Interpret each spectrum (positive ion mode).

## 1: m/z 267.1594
peak_list = {151.0756: (999, "C9H11O2+"), 249.1488: (753, "C15H21O3+"), 267.1593: (665, "precursor"), 193.0861: (564, "C11H13O3+"), 189.1277: (458, "C13H17O+"), 211.0967: 261, 231.1384: (211, "C15H19O2+"), 203.1435: (154, "C14H19O+"), 123.0806: (153, "C8H11O+"), 119.0857: (141, "C9H11+"), 133.1014: (133, "C10H13+"), 207.1380: (125, "C13H19O2+"), 107.0857: (120, "C8H11+"), 161.0963: (116, "C11H13O+"), 121.1014: (110, "C9H13+"), 145.1014: (108, "C11H13+"), 81.0702: (104, "C6H9+"), 93.0701: (96, "C7H9+"), 109.0649: (95, "C7H9O+"), 147.1169: (94, "C11H15+"), 95.0493: 94, 161.1328: (93, "C12H17+"), 165.0914: (92, "C10H13O2+"), 105.0700: (92, "C8H9+"), 171.1172: (91, "C13H15+"), 95.0857: (90, "C7H11+"), 149.0962: (90, "C10H13O+"), 109.1013: (87, "C8H13+")}
Identity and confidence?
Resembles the [M+H]+ spectrum of parthenolide (C=C1C(=O)OC2C1CCC(C)=CCCC1(C)OC21, m/z 249.1485); the precursor differs by +H2O. That gives C15H23O4+. The scaffold is a hypothesis. tR 392 s.

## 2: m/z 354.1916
peak_list = {319.1546: (999, "C18H23O5+"), 337.1649: (954, "C18H25O6+"), 291.1597: (539, "C17H23O4+"), 273.1490: (501, "C17H21O3+"), 301.1441: (428, "C18H21O4+"), 101.0599: (394, "C5H9O2+"), 119.0858: (299, "C9H11+"), 245.1541: (266, "C16H21O2+"), 354.1921: (216, "precursor"), 255.1385: (216, "C17H19O2+"), 301.1802: 215, 319.1910: 211, 213.1275: (209, "C15H17O+"), 241.1227: (207, "C16H17O2+"), 259.1335: (199, "C16H19O3+"), 231.1383: (174, "C15H19O2+"), 217.1227: (165, "C14H17O2+"), 185.1328: (163, "C14H17+"), 195.1171: (160, "C15H15+"), 171.1170: (154, "C13H15+"), 157.1015: (146, "C12H13+"), 277.1443: (146, "C16H21O4+"), 337.1287: 137, 121.1013: (135, "C9H13+"), 107.0857: (134, "C8H11+"), 199.1119: 129, 263.1284: (129, "C15H19O4+"), 145.1015: (119, "C11H13+")}
Identity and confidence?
C18H28NO6+; most likely C18H24O6 as [M+NH4]+. No structure assigned. (p = 0.97). tR 388 s.

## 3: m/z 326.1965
peak_list = {273.1488: (999, "C17H21O3+"), 309.1700: (737, "C17H25O5+"), 255.1383: (731, "C17H19O2+"), 291.1594: (689, "C17H23O4+"), 245.1540: (677, "C16H21O2+"), 227.1433: (584, "C16H19O+"), 145.1013: (458, "C11H13+"), 163.1120: (373, "C11H15O+"), 105.0700: (303, "C8H9+"), 131.0857: (268, "C10H11+"), 185.1326: (246, "C14H17+"), 309.1338: 245, 209.1329: (245, "C16H17+"), 199.1483: (212, "C15H19+"), 99.0442: (208, "C5H7O2+"), 169.1013: (193, "C13H13+"), 119.0856: (181, "C9H11+"), 291.1236: 176, 173.0963: (174, "C12H13O+"), 157.1014: (174, "C12H13+"), 191.1068: (163, "C12H15O2+"), 143.0857: (160, "C11H11+"), 121.1013: (149, "C9H13+"), 211.1483: (147, "C16H19+"), 213.1275: (130, "C15H17O+"), 159.1171: (129, "C12H15+"), 81.0701: (129, "C6H9+"), 231.1382: (127, "C15H19O2+")}
What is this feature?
C17H28NO5+; most likely C17H24O5 as [M+NH4]+. No structure assigned. (p = 0.97). tR 380 s.

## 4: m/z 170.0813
peak_list = {170.0815: (999, "precursor"), 112.0759: (256, "C6H10NO+"), 142.0865: (204, "C7H12NO2+"), 100.0395: (51, "C4H6NO2+"), 128.0344: (44, "C5H6NO3+"), 102.0552: (31, "C4H8NO2+"), 93.0701: (16, "C7H9+"), 94.0734: 15, 134.1047: 14, 142.1228: 12, 128.0707: (11, "C6H10NO2+"), 152.0706: 10, 85.0286: 8, 125.0963: 8, 110.1047: 7, 86.0602: 6, 114.0913: 6, 124.1206: 6, 153.0911: 6, 124.0759: 6, 110.0684: 6}
What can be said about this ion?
Ion formula C8H12NO3+; adduct and structure open. (p = 0.98). tR 382 s.

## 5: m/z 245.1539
peak_list = {245.1540: (999, "precursor"), 145.1014: (114, "C11H13+"), 157.1016: (107, "C12H13+"), 199.1485: (89, "C15H19+"), 143.0859: (86, "C11H11+"), 159.1171: (83, "C12H15+"), 131.0857: (82, "C10H11+"), 135.0806: (74, "C9H11O+"), 105.0701: (74, "C8H9+"), 185.1326: (70, "C14H17+"), 227.1441: (68, "C16H19O+"), 119.0857: (67, "C9H11+"), 171.1171: (64, "C13H15+"), 107.0857: (64, "C8H11+"), 227.1079: 63, 133.1014: (62, "C10H13+"), 185.0965: (60, "C13H13O+"), 93.0700: (59, "C7H9+"), 95.0857: (56, "C7H11+"), 81.0702: (52, "C6H9+"), 199.1118: (47, "C14H15O+"), 189.0911: (45, "C12H13O2+"), 121.1013: (44, "C9H13+"), 161.0965: (43, "C11H13O+"), 117.0702: (41, "C9H9+"), 171.0807: (38, "C12H11O+"), 203.1072: (38, "C13H15O2+"), 91.0544: (38, "C7H7+")}
Identity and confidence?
Ion formula C16H21O2+; adduct and structure open. (p = 1.00). tR 395 s.

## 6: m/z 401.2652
peak_list = {210.1492: (999, "C12H20NO2+"), 242.1755: (292, "C13H24NO3+"), 100.1122: (291, "C6H14N+"), 369.2391: (287, "C19H33N2O5+"), 182.1543: (256, "C11H20NO+"), 337.2128: (220, "C18H29N2O4+"), 401.2652: (178, "precursor"), 228.1600: (127, "C12H22NO3+"), 111.0442: (119, "C6H7O2+"), 259.2021: (114, "C13H27N2O3+"), 128.0708: (105, "C6H10NO2+"), 227.1758: (64, "C12H23N2O2+"), 114.0915: (47, "C6H12NO+"), 140.0708: (43, "C7H10NO2+"), 209.1653: 30, 83.0858: 29, 143.0704: 26, 100.0758: 26, 115.0756: 25, 129.0548: 24, 147.1171: 24, 97.0649: 24, 192.1384: 23, 83.0494: 23, 112.0759: 19, 366.1624: 17, 126.0916: 15, 107.0855: 14}
Annotation?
C20H37N2O6+; most likely C20H36N2O6 as [M+H]+. No structure assigned. (p = 1.00). tR 384 s.
Chance of each structure for C20H36N2O6 [M+H]+: COC(=O)CCCCC(=O)NCCCCCCNC(=O)CCCCC(=O)OC: 24%; O=C(O)CCCCCC(=O)NCCCCCCNC(=O)CCCCCC(=O)O: 3%; something else: 73%

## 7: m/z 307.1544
peak_list = {101.0599: (999, "C5H9O2+"), 243.1382: (474, "C16H19O2+"), 307.1548: (393, "precursor"), 289.1443: (374, "C17H21O4+"), 271.1335: (354, "C17H19O3+"), 229.1228: (288, "C15H17O2+"), 183.1171: (285, "C14H15+"), 197.1327: (284, "C15H17+"), 289.1804: 277, 261.1486: (256, "C16H21O3+"), 225.1281: (243, "C16H17O+"), 143.0857: (228, "C11H11+"), 157.1015: (228, "C12H13+"), 145.1013: (211, "C11H13+"), 105.0700: (202, "C8H9+"), 187.1119: (196, "C13H15O+"), 201.1277: (195, "C14H17O+"), 159.1171: (194, "C12H15+"), 271.1694: 184, 119.0857: (183, "C9H11+"), 215.1433: (180, "C15H19O+"), 173.1328: (179, "C13H17+"), 109.0650: (175, "C7H9O+"), 107.0857: (170, "C8H11+"), 171.1171: (170, "C13H15+"), 93.0700: (170, "C7H9+"), 131.0858: (168, "C10H11+"), 173.0965: (166, "C12H13O+")}
Which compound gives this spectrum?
Ion formula C17H23O5+; adduct and structure open. (p = 0.99). tR 379 s.
Chance of each structure for C17H22O5 [M+H]+: Tenulin, CC1CC2OC(=O)C3(C)C2C(OC3(C)O)C2(C)C(=O)C=CC12: 19%; something else: 81%

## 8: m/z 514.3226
peak_list = {99.0442: (999, "C5H7O2+"), 89.0599: (714, "C4H9O2+"), 133.0861: (598, "C6H13O3+"), 99.0806: (251, "C6H11O+"), 303.1809: 146, 87.0443: (129, "C4H7O2+"), 81.0701: (129, "C6H9+"), 497.2971: (128, "C23H45O11+"), 177.1125: (114, "C8H17O4+"), 143.1069: (86, "C8H15O2+"), 347.2071: 84, 231.1590: (54, "C12H23O4+"), 215.1282: (51, "C11H19O4+"), 195.1226: (44, "C8H19O5+"), 259.1546: (44, "C13H23O5+"), 187.1330: 35, 151.0968: 35, 117.0547: 34, 143.0706: 34, 461.2276: 31, 83.0859: 29, 131.0705: 28, 479.1812: 26, 107.0857: 25, 95.0856: 24, 153.0913: 23, 433.1796: 23, 109.0649: 22}
Identity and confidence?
C23H48NO11+; most likely C23H44O11 as [M+NH4]+. No structure assigned. (p = 0.96). tR 394 s.

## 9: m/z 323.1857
peak_list = {235.1332: (999, "C14H19O3+"), 323.1855: (609, "precursor"), 151.0756: (184, "C9H11O2+"), 305.1752: (169, "C18H25O4+"), 305.1388: 117, 287.1645: (103, "C18H23O3+"), 189.1275: (96, "C13H17O+"), 217.1228: (91, "C14H17O2+"), 207.1381: (89, "C13H19O2+"), 175.1120: (86, "C12H15O+"), 161.0963: (69, "C11H13O+"), 213.1276: (69, "C15H17O+"), 171.1170: (65, "C13H15+"), 231.1382: (65, "C15H19O2+"), 179.0707: (65, "C10H11O3+"), 245.1541: (61, "C16H21O2+"), 145.1013: (60, "C11H13+"), 259.1335: (59, "C16H19O3+"), 157.1014: (59, "C12H13+"), 97.0285: (58, "C5H5O2+"), 133.1013: (57, "C10H13+"), 119.0857: (55, "C9H11+"), 123.0805: (55, "C8H11O+"), 159.1171: (55, "C12H15+"), 227.1434: (54, "C16H19O+"), 109.0650: (53, "C7H9O+"), 277.1438: (53, "C16H21O4+"), 259.1694: (52, "C17H23O2+")}
What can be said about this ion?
Ion formula C18H27O5+; adduct and structure open. (p = 1.00). tR 378 s.

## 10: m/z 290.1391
peak_list = {209.0965: (999, "C15H13O+"), 273.1125: (930, "C16H17O4+"), 255.1019: (412, "C16H15O3+"), 227.1071: (305, "C15H15O2+"), 211.1121: (257, "C15H15O+"), 183.1171: (104, "C14H15+"), 133.0286: (96, "C8H5O2+"), 135.0442: (94, "C8H7O2+"), 290.1405: (75, "precursor"), 194.0728: 32, 163.0997: 28, 148.0756: 28, 237.0918: 27, 193.1014: 26, 141.0701: 25, 237.1489: 25, 181.1017: 24, 255.1576: 24, 183.0815: 21, 258.1127: 20, 81.0702: 15, 177.1276: 14, 272.1334: 14, 159.0442: 14, 223.0970: 13, 241.1080: 13, 165.0914: 12, 107.0856: 12}
Which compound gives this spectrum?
C16H20NO4+; most likely C16H16O4 as [M+NH4]+. No structure assigned. (p = 0.89). tR 385 s.

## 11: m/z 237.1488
peak_list = {237.1488: (999, "precursor"), 159.1171: (260, "C12H15+"), 219.1383: (134, "C14H19O2+"), 181.0862: 122, 179.1069: (104, "C11H15O2+"), 177.1276: (101, "C12H17O+"), 163.0756: 81, 137.0963: (62, "C9H13O+"), 135.0806: (55, "C9H11O+"), 121.0649: (51, "C8H9O+"), 137.0599: (50, "C8H9O2+"), 131.0858: (49, "C10H11+"), 173.1327: (48, "C13H17+"), 133.1013: (46, "C10H13+"), 109.0650: (46, "C7H9O+"), 93.0700: (44, "C7H9+"), 119.0857: (41, "C9H11+"), 191.1432: (40, "C13H19O+"), 107.0857: (39, "C8H11+"), 161.0965: (39, "C11H13O+"), 139.0756: (37, "C8H11O2+"), 201.1276: (36, "C14H17O+"), 121.1013: (35, "C9H13+"), 99.0442: 34, 105.0700: (32, "C8H9+"), 149.0964: (30, "C10H13O+"), 177.0917: 30, 135.1169: (29, "C10H15+")}
Best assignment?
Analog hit: Dihydroartemisinin | CC1CCC2C(C)C(O)OC3OC4(C)CCC1C32OO4 | [M+H-2H2O]+ | delta -12.0000 | -C. Ion formula C14H21O3+. The link is tentative. tR 398 s.

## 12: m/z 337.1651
peak_list = {337.1649: (999, "precursor"), 319.1547: (913, "C18H23O5+"), 273.1491: (704, "C17H21O3+"), 157.1015: (595, "C12H13+"), 107.0857: (531, "C8H11+"), 301.1803: 527, 301.1441: (521, "C18H21O4+"), 319.1910: 501, 145.1014: (486, "C11H13+"), 171.1169: (482, "C13H15+"), 291.1596: (480, "C17H23O4+"), 213.1279: (464, "C15H17O+"), 259.1336: (454, "C16H19O3+"), 119.0857: (448, "C9H11+"), 231.1384: (445, "C15H19O2+"), 185.1327: (429, "C14H17+"), 217.1227: (425, "C14H17O2+"), 159.1172: (415, "C12H15+"), 245.1543: (415, "C16H21O2+"), 133.1013: (413, "C10H13+"), 241.1230: (403, "C16H17O2+"), 93.0700: (393, "C7H9+"), 105.0700: (382, "C8H9+"), 95.0856: (378, "C7H11+"), 121.1013: (373, "C9H13+"), 149.0965: (370, "C10H13O+"), 135.0806: (369, "C9H11O+"), 175.1120: (368, "C12H15O+")}
Identity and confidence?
Ion formula C18H25O6+; adduct and structure open. (p = 1.00). tR 391 s.

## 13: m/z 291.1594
peak_list = {273.1489: (999, "C17H21O3+"), 245.1539: (759, "C16H21O2+"), 138.0915: 378, 255.1383: (307, "C17H19O2+"), 122.0602: 287, 227.1433: (177, "C16H19O+"), 145.1013: (151, "C11H13+"), 291.1597: (133, "precursor"), 105.0700: (117, "C8H9+"), 209.1328: (106, "C16H17+"), 157.1014: (105, "C12H13+"), 210.0997: 102, 131.0857: (94, "C10H11+"), 274.1157: 93, 119.0857: (92, "C9H11+"), 143.0858: (90, "C11H11+"), 231.1382: (88, "C15H19O2+"), 169.1015: (87, "C13H13+"), 199.1484: (86, "C15H19+"), 189.0912: (80, "C12H13O2+"), 173.0963: (74, "C12H13O+"), 185.1327: (74, "C14H17+"), 161.0963: (67, "C11H13O+"), 211.1483: (67, "C16H19+"), 177.0913: (65, "C11H13O2+"), 159.1171: (64, "C12H15+"), 121.0649: (64, "C8H9O+"), 133.1013: (62, "C10H13+")}
Identity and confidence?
Ion formula C17H23O4+; adduct and structure open. (p = 1.00). tR 396 s.

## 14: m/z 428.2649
peak_list = {297.1849: (999, "C20H25O2+"), 315.1961: (937, "C20H27O3+"), 410.2285: 903, 127.1119: (684, "C8H15O+"), 145.1013: (567, "C11H13+"), 189.0913: (526, "C12H13O2+"), 227.1434: (501, "C16H19O+"), 393.1921: 490, 229.1228: (484, "C15H17O2+"), 375.1808: 431, 269.1905: (420, "C19H25O+"), 157.1015: (416, "C12H13+"), 119.0857: (412, "C9H11+"), 143.0858: (403, "C11H11+"), 183.1169: (397, "C14H15+"), 109.1013: (390, "C8H13+"), 131.0858: (377, "C10H11+"), 197.1328: (355, "C15H17+"), 347.1862: (338, "C20H27O5+"), 175.0756: (335, "C11H11O2+"), 185.1326: (328, "C14H17+"), 107.0857: (319, "C8H11+"), 105.0700: (319, "C8H9+"), 393.1528: 318, 159.1171: (317, "C12H15+"), 199.1483: (300, "C15H19+"), 287.2010: (299, "C19H27O2+"), 255.1386: 294}
Annotation?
C22H38NO7+; most likely C22H34O7 as [M+NH4]+. No structure assigned. (p = 0.94). tR 397 s.

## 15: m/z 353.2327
peak_list = {299.2011: (999, "C20H27O2+"), 185.1327: (971, "C14H17+"), 145.1014: (963, "C11H13+"), 159.1171: (818, "C12H15+"), 335.2222: (794, "C20H31O4+"), 317.2114: (783, "C20H29O3+"), 133.1014: (777, "C10H13+"), 107.0857: (755, "C8H11+"), 119.0857: (719, "C9H11+"), 109.1013: (716, "C8H13+"), 157.1015: (706, "C12H13+"), 95.0857: (667, "C7H11+"), 127.1118: (622, "C8H15O+"), 243.1385: 575, 171.1171: (572, "C13H15+"), 187.1484: (570, "C14H19+"), 173.1327: (562, "C13H17+"), 121.1013: (521, "C9H13+"), 81.0702: (520, "C6H9+"), 105.0701: (514, "C8H9+"), 131.0858: (512, "C10H11+"), 93.0700: (511, "C7H9+"), 143.0857: (508, "C11H11+"), 231.1384: 500, 271.2060: (497, "C19H27O+"), 213.1281: 496, 257.1540: (488, "C17H21O2+"), 151.0757: (485, "C9H11O2+")}
What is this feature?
Ion formula C20H33O5+; adduct and structure open. (p = 1.00). tR 394 s.

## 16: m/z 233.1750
peak_list = {115.0755: (999, "C6H11O2+"), 81.0702: (745, "C6H9+"), 157.1226: (699, "C9H17O2+"), 99.0806: (471, "C6H11O+"), 97.0649: (411, "C6H9O+"), 187.1121: 218, 173.0964: 210, 159.1171: 198, 145.1014: (191, "C11H13+"), 119.0857: (181, "C9H11+"), 117.0911: (175, "C6H13O2+"), 215.1059: 167, 79.0546: (163, "C6H7+"), 187.1482: 147, 173.1324: 141, 215.1430: 140, 131.0858: (128, "C10H11+"), 95.0492: (117, "C6H7O+"), 95.0857: (98, "C7H11+"), 105.0700: (94, "C8H9+"), 93.0700: (87, "C7H9+"), 175.1121: 86, 159.0807: 85, 133.1013: (82, "C10H13+"), 107.0857: (77, "C8H11+"), 101.0963: (71, "C6H13O+"), 191.1066: 69, 177.0912: 66}
Best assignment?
Ion formula C12H25O4+; adduct and structure open. (p = 0.99). tR 386 s.

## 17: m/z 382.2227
peak_list = {115.0755: (999, "C6H11O2+"), 96.0809: 923, 347.1864: (711, "C20H27O5+"), 365.1597: 609, 347.1489: 551, 329.1754: (491, "C20H25O4+"), 319.1544: (349, "C18H23O5+"), 287.1647: (330, "C18H23O3+"), 97.0650: (269, "C6H9O+"), 301.1440: (269, "C18H21O4+"), 301.1802: (263, "C19H25O3+"), 329.1384: 249, 138.0914: 240, 365.1976: 236, 283.1695: (205, "C19H23O2+"), 311.1646: (190, "C20H23O3+"), 273.1492: (181, "C17H21O3+"), 255.1383: (148, "C17H19O2+"), 346.2046: 147, 283.1334: (143, "C18H19O3+"), 159.1172: (143, "C12H15+"), 241.1232: 135, 107.0856: (134, "C8H11+"), 145.1015: (130, "C11H13+"), 135.0806: (129, "C9H11O+"), 305.1393: (128, "C17H21O5+"), 109.1014: (127, "C8H13+"), 157.1013: (121, "C12H13+")}
Best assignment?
Ion formula C20H32NO6+; adduct and structure open. (p = 1.00). tR 398 s.

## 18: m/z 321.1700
peak_list = {321.1705: (999, "precursor"), 303.1599: (677, "C18H23O4+"), 129.0184: (657, "C5H5O4+"), 261.1488: (471, "C16H21O3+"), 243.1383: (348, "C16H19O2+"), 257.1542: (334, "C17H21O2+"), 285.1492: (330, "C18H21O3+"), 175.1120: (265, "C12H15O+"), 157.0136: (261, "C6H5O5+"), 135.0806: (260, "C9H11O+"), 159.1172: (256, "C12H15+"), 133.1013: (255, "C10H13+"), 145.1014: (255, "C11H13+"), 215.1435: (254, "C15H19O+"), 107.0857: (253, "C8H11+"), 201.1278: (244, "C14H17O+"), 275.1648: (243, "C17H23O3+"), 161.0964: (241, "C11H13O+"), 119.0857: (236, "C9H11+"), 95.0857: (232, "C7H11+"), 197.1326: (228, "C15H17+"), 93.0701: (225, "C7H9+"), 157.1015: (224, "C12H13+"), 173.1328: (224, "C13H17+"), 105.0701: (208, "C8H9+"), 304.1263: 208, 173.0965: (208, "C12H13O+"), 229.1227: (203, "C15H17O2+")}
Which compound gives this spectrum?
Ion formula C18H25O5+; adduct and structure open. (p = 1.00). tR 388 s.

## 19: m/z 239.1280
peak_list = {125.0963: (999, "C8H13O+"), 137.0963: (916, "C9H13O+"), 221.1176: (808, "C13H17O3+"), 85.0286: (789, "C4H5O2+"), 239.1277: (713, "precursor"), 179.1069: (702, "C11H15O2+"), 107.0857: (542, "C8H11+"), 97.0650: (497, "C6H9O+"), 95.0857: (487, "C7H11+"), 161.0964: (456, "C11H13O+"), 163.0756: (367, "C10H11O2+"), 139.0755: (366, "C8H11O2+"), 203.1069: (325, "C13H15O2+"), 197.1174: (316, "C11H17O3+"), 153.0912: (283, "C9H13O2+"), 133.1014: (271, "C10H13+"), 175.1121: (268, "C12H15O+"), 203.1433: 263, 121.0650: (249, "C8H9O+"), 161.1328: (238, "C12H17+"), 193.1227: (233, "C12H17O2+"), 221.1522: 233, 155.1069: (217, "C9H15O2+"), 109.0650: (213, "C7H9O+"), 93.0700: (212, "C7H9+"), 119.0857: (205, "C9H11+"), 181.0862: (192, "C10H13O3+"), 109.1013: (190, "C8H13+")}
Identity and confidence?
C13H19O4+; most likely C13H18O4 as [M+H]+. No structure assigned. (p = 0.95). tR 383 s.

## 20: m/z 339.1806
peak_list = {321.1703: (999, "C18H25O5+"), 261.1490: (978, "C16H21O3+"), 303.1598: (858, "C18H23O4+"), 243.1384: (857, "C16H19O2+"), 257.1541: (663, "C17H21O2+"), 107.0857: (658, "C8H11+"), 275.1631: 605, 215.1434: (603, "C15H19O+"), 119.0856: (601, "C9H11+"), 197.1326: (588, "C15H17+"), 157.1015: (557, "C12H13+"), 145.1015: (552, "C11H13+"), 201.1277: (550, "C14H17O+"), 161.0964: (544, "C11H13O+"), 175.1121: (541, "C12H15O+"), 159.1170: (530, "C12H15+"), 135.0806: (525, "C9H11O+"), 133.1014: (522, "C10H13+"), 229.1230: (519, "C15H17O2+"), 109.0651: (513, "C7H9O+"), 121.1013: (512, "C9H13+"), 322.1715: 508, 93.0700: (501, "C7H9+"), 95.0856: (491, "C7H11+"), 219.1020: (486, "C13H15O3+"), 201.0912: 477, 173.0965: (476, "C12H13O+"), 187.1119: (464, "C13H15O+")}
Which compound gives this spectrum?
C18H27O6+; most likely C18H26O6 as [M+H]+. No structure assigned. (p = 0.93). tR 390 s.
Chance of each structure for C18H26O6 [M+H]+: COC1OC(=O)C=C2C1C(O)C(O)C1C(C)(C(C)=O)CCCC21C: 15%; COC1OC(=O)CC2C3(C)CCCC(C)(C(C)=O)C3C(O)C3OC132: 7%; something else: 78%

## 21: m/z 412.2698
peak_list = {299.2008: (999, "C20H27O2+"), 281.1904: (694, "C20H25O+"), 377.1591: 606, 195.1172: (561, "C15H15+"), 317.2114: (496, "C20H29O3+"), 109.1013: (466, "C8H13+"), 395.1698: 375, 331.1538: 345, 213.1279: (324, "C15H17O+"), 359.1487: 311, 211.1484: (299, "C16H19+"), 131.0858: (284, "C10H11+"), 169.1012: (262, "C13H13+"), 197.1327: (257, "C15H17+"), 349.1646: 247, 183.1170: (245, "C14H15+"), 157.1015: (244, "C12H13+"), 119.0857: (235, "C9H11+"), 145.1014: (233, "C11H13+"), 185.1327: (232, "C14H17+"), 143.0857: (231, "C11H11+"), 155.0857: (216, "C12H11+"), 99.0442: (205, "C5H7O2+"), 227.1435: 196, 209.1331: (194, "C16H17+"), 253.1957: (187, "C19H25+"), 285.1487: 184, 127.1119: (184, "C8H15O+")}
What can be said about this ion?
C22H38NO6+; most likely C22H34O6 as [M+NH4]+. No structure assigned. (p = 0.97). tR 386 s.

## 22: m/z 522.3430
peak_list = {522.3435: (999, "precursor"), 110.0966: (605, "C7H12N+"), 504.3329: (447, "C29H46NO6+"), 486.3227: (119, "C29H44NO5+"), 448.3431: (84, "C27H46NO4+"), 93.0700: (52, "C7H9+"), 430.3326: (36, "C27H44NO3+"), 109.0650: (34, "C7H9O+"), 487.1886: 31, 81.0702: (31, "C6H9+"), 95.0856: (30, "C7H11+"), 107.0858: (28, "C8H11+"), 119.0854: (25, "C9H11+"), 95.0493: (25, "C6H7O+"), 91.0543: 23, 105.0701: 20, 151.0758: 20, 81.0338: 20, 135.0808: 20, 133.1011: 19, 82.0653: 19, 89.0599: 19, 145.1015: 19, 469.2336: 18, 157.1014: 18, 121.1017: 18, 159.1164: 16, 505.2059: 16}
What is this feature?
Ion formula C29H48NO7+; adduct and structure open. (p = 1.00). tR 395 s.

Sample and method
Source given for the study: environmental samples
Instrument: Q Exactive
Study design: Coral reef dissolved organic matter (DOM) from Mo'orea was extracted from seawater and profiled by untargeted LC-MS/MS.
Material: seawater DOM (PPL extract)
Setting: coral reef, Mo'orea
Method: Q Exactive LC-MS/MS, PPL extract
Study: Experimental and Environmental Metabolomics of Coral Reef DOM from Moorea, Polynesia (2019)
